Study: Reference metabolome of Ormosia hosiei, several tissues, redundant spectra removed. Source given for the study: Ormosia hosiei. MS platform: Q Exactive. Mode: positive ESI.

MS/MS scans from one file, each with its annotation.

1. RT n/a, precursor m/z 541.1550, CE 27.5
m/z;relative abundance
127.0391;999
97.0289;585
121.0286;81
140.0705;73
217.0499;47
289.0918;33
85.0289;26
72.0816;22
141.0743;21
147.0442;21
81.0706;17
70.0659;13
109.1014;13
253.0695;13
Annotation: The ion is C24H29O14+. Estimated probability 0.98.
Annotated peaks: 217.0499 C12H9O4+; 127.0391 C6H7O3+; 121.0286 C7H5O2+; 97.0289 C5H5O2+

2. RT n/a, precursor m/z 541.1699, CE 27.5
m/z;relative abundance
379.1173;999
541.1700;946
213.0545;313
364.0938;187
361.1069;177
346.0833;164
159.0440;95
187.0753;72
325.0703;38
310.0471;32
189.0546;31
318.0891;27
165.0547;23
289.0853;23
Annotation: C28H29O11+; most likely C28H28O11 as [M+H]+. No structure assigned. Estimated probability 0.81.
Annotated peaks: 541.1700 C28H29O11+ (precursor); 379.1173 C22H19O6+; 364.0938 C21H16O6+•; 361.1069 C22H17O5+; 346.0833 C21H14O5+•; 213.0545 C13H9O3+; 187.0753 C12H11O2+; 159.0440 C10H7O2+

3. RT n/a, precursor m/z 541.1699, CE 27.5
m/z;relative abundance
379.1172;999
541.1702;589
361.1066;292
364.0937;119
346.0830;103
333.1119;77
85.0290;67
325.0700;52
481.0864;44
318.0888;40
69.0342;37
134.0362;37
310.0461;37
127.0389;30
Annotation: C28H29O11+; most likely C28H28O11 as [M+H]+. No structure assigned. Estimated probability 0.82.
Annotated peaks: 541.1702 C28H29O11+ (precursor); 379.1172 C22H19O6+; 364.0937 C21H16O6+•; 361.1066 C22H17O5+; 346.0830 C21H14O5+•; 333.1119 C21H17O4+; 325.0700 C18H13O6+; 85.0290 C4H5O2+

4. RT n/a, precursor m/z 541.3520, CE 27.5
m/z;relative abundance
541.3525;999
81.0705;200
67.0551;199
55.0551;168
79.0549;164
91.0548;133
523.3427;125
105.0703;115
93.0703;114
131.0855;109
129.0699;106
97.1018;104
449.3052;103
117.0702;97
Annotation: The ion is C33H49O6+. Estimated probability 0.94.
Annotated peaks: 541.3525 C33H49O6+ (precursor); 523.3427 C33H47O5+ (loss of H2O); 449.3052 C30H41O3+ (loss of C3H8O3); 131.0855 C10H11+; 129.0699 C10H9+; 117.0702 C9H9+; 105.0703 C8H9+; 97.1018 C7H13+; 93.0703 C7H9+; 91.0548 C7H7+; 81.0705 C6H9+; 79.0549 C6H7+; 67.0551 C5H7+; 55.0551 C4H7+

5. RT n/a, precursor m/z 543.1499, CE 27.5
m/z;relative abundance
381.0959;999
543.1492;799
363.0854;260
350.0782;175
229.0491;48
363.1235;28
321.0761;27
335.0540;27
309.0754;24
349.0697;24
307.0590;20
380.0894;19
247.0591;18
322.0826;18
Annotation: The ion is C27H27O12+. Estimated probability 0.96.
Annotated peaks: 543.1492 C27H27O12+ (precursor); 381.0959 C21H17O7+; 363.0854 C21H15O6+; 350.0782 C20H14O6+•; 229.0491 C13H9O4+

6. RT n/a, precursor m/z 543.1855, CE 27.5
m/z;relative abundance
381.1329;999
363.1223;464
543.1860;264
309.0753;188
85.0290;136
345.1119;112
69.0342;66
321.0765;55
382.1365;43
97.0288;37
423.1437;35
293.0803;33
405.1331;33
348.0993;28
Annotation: Level 3: related to the [M+H]+ ion of sec-o-Glucosylhamaudol, Cc1cc(=O)c2c(O)c3c(cc2o1)OC(C)(C)C(OC1OC(CO)C(O)C(O)C1O)C3, with +C7H4O (+104.0262 Da). Ion C28H31O11+, neutral C28H30O11. The link is tentative.
Annotated peaks: 543.1860 C28H31O11+ (precursor); 381.1329 C22H21O6+; 363.1223 C22H19O5+; 345.1119 C22H17O4+; 321.0765 C19H13O5+; 309.0753 C18H13O5+; 293.0803 C18H13O4+; 97.0288 C5H5O2+; 85.0290 C4H5O2+; 69.0342 C4H5O+

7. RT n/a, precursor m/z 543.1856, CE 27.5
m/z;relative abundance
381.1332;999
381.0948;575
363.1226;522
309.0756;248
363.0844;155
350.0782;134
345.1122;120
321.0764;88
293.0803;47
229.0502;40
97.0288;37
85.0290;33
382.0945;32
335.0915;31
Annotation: C28H31O11+; most likely C28H30O11 as [M+H]+. No structure assigned. Estimated probability 0.91.
Annotated peaks: 381.1332 C22H21O6+; 363.1226 C22H19O5+; 350.0782 C20H14O6+•; 345.1122 C22H17O4+; 321.0764 C19H13O5+; 309.0756 C18H13O5+; 293.0803 C18H13O4+; 229.0502 C13H9O4+

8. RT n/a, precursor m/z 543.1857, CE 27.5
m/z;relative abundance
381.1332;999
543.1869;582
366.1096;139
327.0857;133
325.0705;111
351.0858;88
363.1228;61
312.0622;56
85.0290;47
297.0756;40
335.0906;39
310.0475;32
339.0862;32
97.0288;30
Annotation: C28H31O11+; most likely C28H30O11 as [M+H]+. No structure assigned. Estimated probability 0.81.
Annotated peaks: 543.1869 C28H31O11+ (precursor); 381.1332 C22H21O6+; 366.1096 C21H18O6+•; 363.1228 C22H19O5+; 351.0858 C20H15O6+; 327.0857 C18H15O6+; 325.0705 C18H13O6+; 297.0756 C17H13O5+; 85.0290 C4H5O2+

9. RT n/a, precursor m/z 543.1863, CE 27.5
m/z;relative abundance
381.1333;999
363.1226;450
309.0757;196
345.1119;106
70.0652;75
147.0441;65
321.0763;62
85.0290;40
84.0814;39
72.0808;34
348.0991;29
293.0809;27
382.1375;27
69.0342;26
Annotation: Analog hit: sec-o-Glucosylhamaudol | Cc1cc(=O)c2c(O)c3c(cc2o1)OC(C)(C)C(OC1OC(CO)C(O)C(O)C1O)C3 | [M+H]+ | delta +104.0262 | +C7H4O. Likely C28H30O11, observed as [M+H]+. Treat the relationship as a lead only.
Annotated peaks: 381.1333 C22H21O6+; 363.1226 C22H19O5+; 345.1119 C22H17O4+; 321.0763 C19H13O5+; 309.0757 C18H13O5+; 293.0809 C18H13O4+; 147.0441 C9H7O2+; 85.0290 C4H5O2+; 69.0342 C4H5O+

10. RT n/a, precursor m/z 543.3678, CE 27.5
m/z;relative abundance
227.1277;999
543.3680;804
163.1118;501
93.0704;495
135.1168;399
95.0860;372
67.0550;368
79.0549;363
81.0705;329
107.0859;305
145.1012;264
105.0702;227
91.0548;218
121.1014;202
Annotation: The ion is C33H51O6+. Estimated probability 0.94.
Annotated peaks: 543.3680 C33H51O6+ (precursor); 227.1277 C12H19O4+; 163.1118 C11H15O+; 145.1012 C11H13+; 135.1168 C10H15+; 121.1014 C9H13+; 107.0859 C8H11+; 105.0702 C8H9+; 95.0860 C7H11+; 93.0704 C7H9+; 91.0548 C7H7+; 81.0705 C6H9+; 79.0549 C6H7+; 67.0550 C5H7+

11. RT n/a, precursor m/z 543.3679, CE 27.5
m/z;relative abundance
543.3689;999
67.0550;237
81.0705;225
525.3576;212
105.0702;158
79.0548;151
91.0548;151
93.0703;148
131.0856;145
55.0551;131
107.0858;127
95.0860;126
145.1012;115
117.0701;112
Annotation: The ion is C33H51O6+. Estimated probability 0.98.
Annotated peaks: 543.3689 C33H51O6+ (precursor); 525.3576 C33H49O5+ (loss of H2O); 145.1012 C11H13+; 131.0856 C10H11+; 117.0701 C9H9+; 107.0858 C8H11+; 105.0702 C8H9+; 95.0860 C7H11+; 93.0703 C7H9+; 91.0548 C7H7+; 81.0705 C6H9+; 79.0548 C6H7+; 67.0550 C5H7+; 55.0551 C4H7+

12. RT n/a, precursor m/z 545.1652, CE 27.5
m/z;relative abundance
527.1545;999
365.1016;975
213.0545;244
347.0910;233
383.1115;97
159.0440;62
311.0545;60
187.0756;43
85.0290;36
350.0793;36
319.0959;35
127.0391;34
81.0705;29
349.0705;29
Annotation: The ion is C27H29O12+. Estimated probability 0.98.
Annotated peaks: 527.1545 C27H27O11+ (loss of H2O); 383.1115 C21H19O7+; 365.1016 C21H17O6+; 347.0910 C21H15O5+; 311.0545 C17H11O6+; 213.0545 C13H9O3+; 187.0756 C12H11O2+; 159.0440 C10H7O2+

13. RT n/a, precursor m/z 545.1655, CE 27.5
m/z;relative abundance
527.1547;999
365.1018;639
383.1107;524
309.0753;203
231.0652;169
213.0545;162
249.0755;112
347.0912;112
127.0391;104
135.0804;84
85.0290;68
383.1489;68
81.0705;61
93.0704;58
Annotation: The ion is C27H29O12+. Estimated probability 0.98.
Annotated peaks: 527.1547 C27H27O11+ (loss of H2O); 383.1489 C22H23O6+; 365.1018 C21H17O6+; 347.0912 C21H15O5+; 309.0753 C18H13O5+; 249.0755 C13H13O5+; 231.0652 C13H11O4+; 213.0545 C13H9O3+; 135.0804 C9H11O+; 127.0391 C6H7O3+; 93.0704 C7H9+; 85.0290 C4H5O2+; 81.0705 C6H9+

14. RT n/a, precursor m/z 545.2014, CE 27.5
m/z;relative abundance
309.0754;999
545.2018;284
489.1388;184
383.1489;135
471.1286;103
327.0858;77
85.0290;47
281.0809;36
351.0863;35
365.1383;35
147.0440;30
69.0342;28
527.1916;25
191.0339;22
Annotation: The ion is C28H33O11+. Class: Isoflavonoids. Estimated probability 0.98.
Annotated peaks: 545.2018 C28H33O11+ (precursor); 489.1388 C24H25O11+ (loss of C4H8); 471.1286 C24H23O10+ (loss of C4H10O); 383.1489 C22H23O6+; 327.0858 C18H15O6+; 309.0754 C18H13O5+; 85.0290 C4H5O2+

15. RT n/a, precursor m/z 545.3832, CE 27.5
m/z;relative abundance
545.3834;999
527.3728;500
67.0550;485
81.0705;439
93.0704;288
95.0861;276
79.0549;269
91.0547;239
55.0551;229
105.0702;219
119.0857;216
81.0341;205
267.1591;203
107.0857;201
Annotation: The ion is C33H53O6+. Estimated probability 0.94.
Annotated peaks: 545.3834 C33H53O6+ (precursor); 527.3728 C33H51O5+ (loss of H2O); 267.1591 C15H23O4+; 119.0857 C9H11+; 107.0857 C8H11+; 105.0702 C8H9+; 95.0861 C7H11+; 93.0704 C7H9+; 91.0547 C7H7+; 81.0705 C6H9+; 81.0341 C5H5O+; 79.0549 C6H7+; 67.0550 C5H7+; 55.0551 C4H7+

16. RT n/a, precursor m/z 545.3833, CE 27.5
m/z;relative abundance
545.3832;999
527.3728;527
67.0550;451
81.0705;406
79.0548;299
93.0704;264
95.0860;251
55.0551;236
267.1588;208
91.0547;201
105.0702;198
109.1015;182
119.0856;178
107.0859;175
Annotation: The ion is C33H53O6+. Estimated probability 0.94.
Annotated peaks: 545.3832 C33H53O6+ (precursor); 527.3728 C33H51O5+ (loss of H2O); 267.1588 C15H23O4+; 119.0856 C9H11+; 109.1015 C8H13+; 107.0859 C8H11+; 105.0702 C8H9+; 95.0860 C7H11+; 93.0704 C7H9+; 91.0547 C7H7+; 81.0705 C6H9+; 79.0548 C6H7+; 67.0550 C5H7+; 55.0551 C4H7+

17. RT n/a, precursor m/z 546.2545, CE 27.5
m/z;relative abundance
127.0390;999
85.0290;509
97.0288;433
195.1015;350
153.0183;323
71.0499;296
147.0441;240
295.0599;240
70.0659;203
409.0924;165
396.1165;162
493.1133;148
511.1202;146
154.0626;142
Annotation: The ion is C25H40NO12+. Estimated probability 0.91.
Annotated peaks: 295.0599 C17H11O5+; 195.1015 C11H15O3+; 154.0626 C8H10O3+•; 153.0183 C7H5O4+; 147.0441 C9H7O2+; 127.0390 C6H7O3+; 97.0288 C5H5O2+; 85.0290 C4H5O2+; 71.0499 C4H7O+

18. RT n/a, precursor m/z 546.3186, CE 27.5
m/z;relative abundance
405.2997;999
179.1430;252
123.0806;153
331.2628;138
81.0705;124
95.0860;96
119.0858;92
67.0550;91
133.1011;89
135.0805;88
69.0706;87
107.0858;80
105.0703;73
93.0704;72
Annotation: The ion is C27H49NO8P+. Class: Glycerophospholipids. Estimated probability 0.96.
Annotated peaks: 405.2997 C25H41O4+; 331.2628 C22H35O2+; 179.1430 C12H19O+; 135.0805 C9H11O+; 133.1011 C10H13+; 123.0806 C8H11O+; 119.0858 C9H11+; 107.0858 C8H11+; 105.0703 C8H9+; 95.0860 C7H11+; 93.0704 C7H9+; 81.0705 C6H9+; 69.0706 C5H9+; 67.0550 C5H7+

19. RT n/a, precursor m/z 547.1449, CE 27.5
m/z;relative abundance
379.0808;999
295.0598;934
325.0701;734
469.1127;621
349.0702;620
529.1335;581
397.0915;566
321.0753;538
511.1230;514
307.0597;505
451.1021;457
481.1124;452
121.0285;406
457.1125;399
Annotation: The ion is C26H27O13+. Class: Flavonoids. Estimated probability 1.00.
Annotated peaks: 529.1335 C26H25O12+ (loss of H2O); 511.1230 C26H23O11+ (loss of 2 H2O); 481.1124 C25H21O10+ (loss of CH6O3); 469.1127 C24H21O10+ (loss of C2H6O3); 457.1125 C23H21O10+ (loss of C3H6O3); 451.1021 C24H19O9+ (loss of C2H8O4); 397.0915 C21H17O8+; 379.0808 C21H15O7+; 349.0702 C20H13O6+; 325.0701 C18H13O6+; 321.0753 C19H13O5+; 307.0597 C18H11O5+; 295.0598 C17H11O5+; 121.0285 C7H5O2+

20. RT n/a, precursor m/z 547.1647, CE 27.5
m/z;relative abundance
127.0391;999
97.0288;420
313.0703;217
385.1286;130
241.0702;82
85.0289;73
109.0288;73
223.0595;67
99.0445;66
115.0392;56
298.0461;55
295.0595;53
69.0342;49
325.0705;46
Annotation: The ion is C23H31O15+. Estimated probability 0.95.
Annotated peaks: 385.1286 C21H21O7+; 295.0595 C17H11O5+; 241.0702 C11H13O6+; 223.0595 C11H11O5+; 127.0391 C6H7O3+; 115.0392 C5H7O3+; 109.0288 C6H5O2+; 99.0445 C5H7O2+; 97.0288 C5H5O2+; 85.0289 C4H5O2+; 69.0342 C4H5O+

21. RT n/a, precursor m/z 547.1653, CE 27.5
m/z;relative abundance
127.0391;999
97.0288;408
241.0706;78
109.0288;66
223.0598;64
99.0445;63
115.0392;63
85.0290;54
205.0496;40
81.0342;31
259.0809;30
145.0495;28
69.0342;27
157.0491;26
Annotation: The ion is C23H31O15+. Estimated probability 0.95.
Annotated peaks: 241.0706 C11H13O6+; 223.0598 C11H11O5+; 205.0496 C11H9O4+; 127.0391 C6H7O3+; 115.0392 C5H7O3+; 109.0288 C6H5O2+; 99.0445 C5H7O2+; 97.0288 C5H5O2+; 85.0290 C4H5O2+

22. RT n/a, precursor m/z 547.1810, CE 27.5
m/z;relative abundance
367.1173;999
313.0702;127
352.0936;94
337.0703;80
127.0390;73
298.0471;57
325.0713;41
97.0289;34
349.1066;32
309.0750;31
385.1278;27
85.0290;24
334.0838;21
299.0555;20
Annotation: C27H31O12+; most likely C27H30O12 as [M+H]+. No structure assigned. Class: Isoflavonoids. Estimated probability 0.99.
Annotated peaks: 367.1173 C21H19O6+; 337.0703 C19H13O6+; 325.0713 C18H13O6+; 313.0702 C17H13O6+; 127.0390 C6H7O3+

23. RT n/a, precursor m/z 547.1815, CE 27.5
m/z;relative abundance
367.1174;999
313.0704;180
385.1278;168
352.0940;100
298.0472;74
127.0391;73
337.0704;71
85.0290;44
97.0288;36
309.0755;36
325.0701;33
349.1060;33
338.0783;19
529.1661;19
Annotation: C27H31O12+; most likely C27H30O12 as [M+H]+. No structure assigned. Class: Isoflavonoids. Estimated probability 0.99.
Annotated peaks: 385.1278 C21H21O7+; 367.1174 C21H19O6+; 352.0940 C20H16O6+•; 337.0704 C19H13O6+; 313.0704 C17H13O6+; 127.0391 C6H7O3+; 85.0290 C4H5O2+

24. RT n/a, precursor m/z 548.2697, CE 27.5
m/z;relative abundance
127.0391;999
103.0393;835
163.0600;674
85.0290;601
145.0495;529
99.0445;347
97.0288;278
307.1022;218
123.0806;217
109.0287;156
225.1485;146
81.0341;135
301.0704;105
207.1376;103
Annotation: C25H42NO12+; most likely C25H38O12 as [M+NH4]+. No structure assigned. Estimated probability 1.00.
Ranked candidates for C25H38O12 [M+NH4]+: CC1=CC(=O)CC(C)(C)C1(O)C=CC(C)OC1OC(COC(=O)CC(C)(O)CC(=O)O)C(O)C(O)C1O, p=0.13; none of these, p=0.87
Annotated peaks: 307.1022 C12H19O9+; 301.0704 C16H13O6+; 225.1485 C13H21O3+; 207.1376 C13H19O2+; 163.0600 C6H11O5+; 145.0495 C6H9O4+; 127.0391 C6H7O3+; 123.0806 C8H11O+; 109.0287 C6H5O2+; 103.0393 C4H7O3+; 99.0445 C5H7O2+; 97.0288 C5H5O2+; 85.0290 C4H5O2+; 81.0341 C5H5O+

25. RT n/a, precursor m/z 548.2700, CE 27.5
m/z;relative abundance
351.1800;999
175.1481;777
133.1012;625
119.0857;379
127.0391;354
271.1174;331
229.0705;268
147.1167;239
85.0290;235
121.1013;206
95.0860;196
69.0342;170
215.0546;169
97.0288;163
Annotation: C25H42NO12+; most likely C25H38O12 as [M+NH4]+. No structure assigned. Estimated probability 0.95.
Annotated peaks: 351.1800 C19H27O6+; 271.1174 C13H19O6+; 229.0705 C10H13O6+; 215.0546 C9H11O6+; 175.1481 C13H19+; 147.1167 C11H15+; 133.1012 C10H13+; 127.0391 C6H7O3+; 121.1013 C9H13+; 119.0857 C9H11+; 97.0288 C5H5O2+; 95.0860 C7H11+; 85.0290 C4H5O2+; 69.0342 C4H5O+

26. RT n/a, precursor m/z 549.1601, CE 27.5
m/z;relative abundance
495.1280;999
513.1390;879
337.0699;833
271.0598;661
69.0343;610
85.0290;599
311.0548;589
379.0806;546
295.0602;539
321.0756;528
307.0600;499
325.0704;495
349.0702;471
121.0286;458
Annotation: C26H29O13+; most likely C26H28O13 as [M+H]+. No structure assigned. Class: Flavonoids. Estimated probability 0.95.
Annotated peaks: 513.1390 C26H25O11+ (loss of 2 H2O); 495.1280 C26H23O10+ (loss of 3 H2O); 337.0699 C19H13O6+; 325.0704 C18H13O6+; 321.0756 C19H13O5+; 311.0548 C17H11O6+; 307.0600 C18H11O5+; 295.0602 C17H11O5+; 271.0598 C15H11O5+; 121.0286 C7H5O2+; 85.0290 C4H5O2+; 69.0343 C4H5O+

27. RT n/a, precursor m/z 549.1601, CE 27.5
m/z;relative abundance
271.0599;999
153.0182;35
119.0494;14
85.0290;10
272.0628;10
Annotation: The ion is C26H29O13+. Estimated probability 0.96.
Ranked candidates for C26H28O13 [M+H]+: CC1OC(Oc2cc(O)c3c(=O)cc(-c4ccc(O)cc4)oc3c2)C(O)C(O)C1OC1OCC(O)C(O)C1O, p=0.13; O=c1cc(-c2ccc(O)cc2)oc2cc(OC3OC(CO)C(C4OCC(O)(CO)C4O)C(O)C3O)cc(O)c12, p=0.09; CC1OC(Oc2ccc3c(=O)c(OC4OCC(O)(CO)C4O)c(-c4ccc(O)cc4)oc3c2)C(O)C(O)C1O, p=0.03; none of these, p=0.75
Annotated peaks: 271.0599 C15H11O5+

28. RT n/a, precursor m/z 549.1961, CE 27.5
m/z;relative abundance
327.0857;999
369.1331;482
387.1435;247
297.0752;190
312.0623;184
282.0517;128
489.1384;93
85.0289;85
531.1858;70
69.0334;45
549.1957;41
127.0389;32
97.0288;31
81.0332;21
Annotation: Tentative composition C27H33O12+. Estimated probability 0.83.
Annotated peaks: 549.1957 C27H33O12+ (precursor); 531.1858 C27H31O11+ (loss of H2O); 489.1384 C24H25O11+ (loss of C3H8O); 387.1435 C21H23O7+; 369.1331 C21H21O6+; 327.0857 C18H15O6+; 312.0623 C17H12O6+•; 297.0752 C17H13O5+; 282.0517 C16H10O5+•; 85.0289 C4H5O2+; 69.0334 C4H5O+

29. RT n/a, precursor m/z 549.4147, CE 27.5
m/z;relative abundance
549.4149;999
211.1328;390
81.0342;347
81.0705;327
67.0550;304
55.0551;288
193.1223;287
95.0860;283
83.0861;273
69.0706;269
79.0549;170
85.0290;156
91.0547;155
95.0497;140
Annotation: The ion is C33H57O6+. Class: Glycerolipids. Estimated probability 0.98.
Annotated peaks: 549.4149 C33H57O6+ (precursor); 211.1328 C12H19O3+; 193.1223 C12H17O2+; 95.0860 C7H11+; 95.0497 C6H7O+; 91.0547 C7H7+; 85.0290 C4H5O2+; 83.0861 C6H11+; 81.0705 C6H9+; 81.0342 C5H5O+; 79.0549 C6H7+; 69.0706 C5H9+; 67.0550 C5H7+; 55.0551 C4H7+

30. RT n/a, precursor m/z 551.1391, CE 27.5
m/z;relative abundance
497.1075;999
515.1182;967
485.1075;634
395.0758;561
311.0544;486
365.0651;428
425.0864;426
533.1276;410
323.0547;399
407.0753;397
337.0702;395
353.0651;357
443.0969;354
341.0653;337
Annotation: C25H27O14+; most likely C25H26O14 as [M+H]+. No structure assigned. Estimated probability 0.95.
Ranked candidates for C25H26O14 [M+H]+: 6,8-Di-C-arabionopyranosylluteolin, O=c1cc(-c2ccc(O)c(O)c2)oc2c(C3OCC(O)C(O)C3O)c(O)c(C3OCC(O)C(O)C3O)c(O)c12, p=0.20; none of these, p=0.80
Annotated peaks: 533.1276 C25H25O13+ (loss of H2O); 515.1182 C25H23O12+ (loss of 2 H2O); 497.1075 C25H21O11+ (loss of 3 H2O); 485.1075 C24H21O11+ (loss of CH6O3); 443.0969 C22H19O10+; 425.0864 C22H17O9+; 407.0753 C22H15O8+; 353.0651 C19H13O7+; 341.0653 C18H13O7+; 337.0702 C19H13O6+; 323.0547 C18H11O6+; 311.0544 C17H11O6+

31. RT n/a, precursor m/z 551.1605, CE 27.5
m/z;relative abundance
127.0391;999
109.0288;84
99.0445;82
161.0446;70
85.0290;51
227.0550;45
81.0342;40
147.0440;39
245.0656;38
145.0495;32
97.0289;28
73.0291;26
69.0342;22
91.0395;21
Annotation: The ion is C22H31O16+. Class: Saccharolipids. Estimated probability 0.96.
Annotated peaks: 227.0550 C10H11O6+; 161.0446 C6H9O5+; 127.0391 C6H7O3+; 109.0288 C6H5O2+; 99.0445 C5H7O2+; 85.0290 C4H5O2+; 81.0342 C5H5O+

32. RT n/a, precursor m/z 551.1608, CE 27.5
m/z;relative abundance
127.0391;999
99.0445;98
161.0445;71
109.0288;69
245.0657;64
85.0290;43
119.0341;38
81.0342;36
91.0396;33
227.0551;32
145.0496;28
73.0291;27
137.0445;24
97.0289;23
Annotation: The ion is C22H31O16+. Class: Saccharolipids. Estimated probability 0.96.
Annotated peaks: 245.0657 C10H13O7+; 161.0445 C6H9O5+; 127.0391 C6H7O3+; 109.0288 C6H5O2+; 99.0445 C5H7O2+; 85.0290 C4H5O2+

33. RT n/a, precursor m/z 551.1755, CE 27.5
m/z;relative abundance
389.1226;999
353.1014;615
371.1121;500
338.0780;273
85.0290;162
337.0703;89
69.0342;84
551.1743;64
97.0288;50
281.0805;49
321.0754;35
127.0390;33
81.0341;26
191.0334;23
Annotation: The ion is C26H31O13+. Estimated probability 0.99.
Annotated peaks: 551.1743 C26H31O13+ (precursor); 389.1226 C20H21O8+; 371.1121 C20H19O7+; 353.1014 C20H17O6+; 338.0780 C19H14O6+•; 281.0805 C17H13O4+; 97.0288 C5H5O2+; 85.0290 C4H5O2+; 69.0342 C4H5O+
